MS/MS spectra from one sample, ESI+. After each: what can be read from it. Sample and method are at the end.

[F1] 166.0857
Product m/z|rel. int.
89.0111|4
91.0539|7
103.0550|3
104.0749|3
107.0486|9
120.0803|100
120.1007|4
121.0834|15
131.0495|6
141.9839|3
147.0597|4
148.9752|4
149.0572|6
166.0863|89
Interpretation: C9H12NO2+; most likely C9H11NO2 as [M+H]+. No structure assigned. Estimated probability 0.94. Retention time: 47 s.
Assigned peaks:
- 91.0539: C7H7+ (loss of C2H5NO2)
- 107.0486: C7H7O+ (loss of C2H5NO)
- 120.0803: C8H10N+ (loss of CH2O2)
- 131.0495: C9H7O+ (loss of H2O + NH3)
- 166.0863: C9H12NO2+ precursor
Possible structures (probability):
- Cinnamic acid, O=C(O)C=Cc1ccccc1 as [M+NH4]+: 18%
- 2,3,5,6-tetrahydro-1H-indole-2-carboxylic acid, O=C(O)C1CC2=CCCC=C2N1 as [M+H]+: 6%
- not listed: 76%

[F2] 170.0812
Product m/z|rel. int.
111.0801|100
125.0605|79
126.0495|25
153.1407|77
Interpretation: Ion formula C8H12NO3+; adduct and structure open. Estimated probability 0.96. Retention time: 137 s.
Assigned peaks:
- 111.0801: C7H11O+ (loss of CHNO2)
- 125.0605: C7H9O2+ (loss of CH3NO)

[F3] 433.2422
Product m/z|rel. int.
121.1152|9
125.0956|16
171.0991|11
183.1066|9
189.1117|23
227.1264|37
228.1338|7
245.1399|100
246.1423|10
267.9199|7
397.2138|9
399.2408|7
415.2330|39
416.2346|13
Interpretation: Ion formula probably C21H37O9+. Retention time: 264 s.
Assigned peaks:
- 125.0956: C8H13O+
- 189.1117: C9H17O4+
- 227.1264: C12H19O4+
- 245.1399: C12H21O5+
- 415.2330: C21H35O8+ (loss of H2O)

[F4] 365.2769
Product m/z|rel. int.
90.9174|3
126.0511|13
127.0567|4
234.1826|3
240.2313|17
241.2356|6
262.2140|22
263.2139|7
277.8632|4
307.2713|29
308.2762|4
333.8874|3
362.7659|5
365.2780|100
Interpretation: Lauramidopropyl betaine, CCCCCCCCCCCC(=O)NCCC[N+](C)(C)CC(=O)[O-] or a close isomer (C19H38N2O3, [M+Na]+). Likely class: Carboxylic acids and derivatives. Estimated probability 0.91. Retention time: 285 s.
Assigned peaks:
- 126.0511: C4H9NNaO2+
- 234.1826: C13H25NNaO+
- 240.2313: C15H30NO+
- 263.2139: C16H27N2O+
- 365.2780: C19H38N2NaO3+ precursor
Possible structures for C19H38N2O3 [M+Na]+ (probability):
- Lauramidopropyl betaine, CCCCCCCCCCCC(=O)NCCC[N+](C)(C)CC(=O)[O-]: 91%
- not listed: 9%

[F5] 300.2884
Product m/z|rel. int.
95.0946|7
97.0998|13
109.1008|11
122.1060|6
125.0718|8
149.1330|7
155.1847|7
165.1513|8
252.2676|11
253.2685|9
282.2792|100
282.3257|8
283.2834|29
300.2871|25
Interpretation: Ion formula C18H38NO2+; adduct and structure open. Estimated probability 0.99. Retention time: 336 s.
Assigned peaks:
- 97.0998: C7H13+
- 109.1008: C8H13+
- 149.1330: C11H17+
- 252.2676: C17H34N+ (loss of CH4O2)
- 282.2792: C18H36NO+ (loss of H2O)
- 300.2871: C18H38NO2+ precursor

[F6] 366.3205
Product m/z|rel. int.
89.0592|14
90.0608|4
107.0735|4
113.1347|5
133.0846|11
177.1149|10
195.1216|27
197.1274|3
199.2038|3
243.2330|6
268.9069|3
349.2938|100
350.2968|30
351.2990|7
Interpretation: C19H44NO5+; most likely C19H40O5 as [M+NH4]+. No structure assigned. Estimated probability 0.94. Retention time: 392 s.
Assigned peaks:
- 195.1216: C8H19O5+
- 349.2938: C19H41O5+ (loss of NH3)
Possible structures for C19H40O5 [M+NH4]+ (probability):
- 2-[2-[2-(2-undecoxyethoxy)ethoxy]ethoxy]ethanol, CCCCCCCCCCCOCCOCCOCCOCCO: 16%
- 2-[2-[2-[2-(9-methyldecoxy)ethoxy]ethoxy]ethoxy]ethanol, CC(C)CCCCCCCCOCCOCCOCCOCCO: 6%
- 2-[2-[2-[2-(8-methyldecoxy)ethoxy]ethoxy]ethoxy]ethanol, CCC(C)CCCCCCCOCCOCCOCCOCCO: 4%
- not listed: 74%

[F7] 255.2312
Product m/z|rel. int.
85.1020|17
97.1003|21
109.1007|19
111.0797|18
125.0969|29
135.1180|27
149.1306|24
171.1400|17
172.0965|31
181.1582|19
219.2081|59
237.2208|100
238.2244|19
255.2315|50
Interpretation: Ion formula C16H31O2+; adduct and structure open. Estimated probability 1.00. Retention time: 448 s.
Assigned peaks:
- 85.1020: C6H13+
- 97.1003: C7H13+
- 109.1007: C8H13+
- 111.0797: C7H11O+
- 125.0969: C8H13O+
- 135.1180: C10H15+
- 181.1582: C12H21O+ (loss of C4H10O)
- 237.2208: C16H29O+ (loss of H2O)
- 255.2315: C16H31O2+ precursor

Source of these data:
Organism or sample type: Homo sapiens
Mass spectrometer: maXis
This injection: treatment: personal products before study; clinical group: healthy; time: week 0; material: skin swab, Face; method: C18 positive ESI, maXis Q-TOF
Project: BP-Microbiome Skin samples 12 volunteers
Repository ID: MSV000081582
